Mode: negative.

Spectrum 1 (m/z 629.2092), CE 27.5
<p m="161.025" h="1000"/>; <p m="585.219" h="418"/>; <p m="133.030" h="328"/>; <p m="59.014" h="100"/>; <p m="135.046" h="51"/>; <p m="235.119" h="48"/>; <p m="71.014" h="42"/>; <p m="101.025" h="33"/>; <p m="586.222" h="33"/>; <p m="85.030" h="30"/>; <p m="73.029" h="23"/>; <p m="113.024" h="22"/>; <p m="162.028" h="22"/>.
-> Ion C28H37O16-, likely [M-H]- of C28H38O16; structure open. Class: Cinnamic acids and derivatives. (p = 0.98).
Peak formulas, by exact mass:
  585.219 = C27H37O14- (CO2 lost)
  235.119 = C10H19O6-
  161.025 = C9H5O3-
  135.046 = C8H7O2-
  133.030 = C8H5O2-
  71.014 = C3H3O2-
  59.014 = C2H3O2-

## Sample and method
Species named by the depositors: Leonurus japonicus
Mass spectrometer: Q Exactive
Dataset: Reference metabolome of Leonurus japonicus, several tissues, redundant spectra removed
